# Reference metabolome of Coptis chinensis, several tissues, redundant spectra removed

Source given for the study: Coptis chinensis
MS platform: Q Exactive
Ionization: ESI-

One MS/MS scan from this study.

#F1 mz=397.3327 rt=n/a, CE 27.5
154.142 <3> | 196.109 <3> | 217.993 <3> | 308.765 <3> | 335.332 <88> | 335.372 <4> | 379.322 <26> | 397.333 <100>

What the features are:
F1 (397.3327): The ion is C24H45O4-. Class: Fatty Acyls.
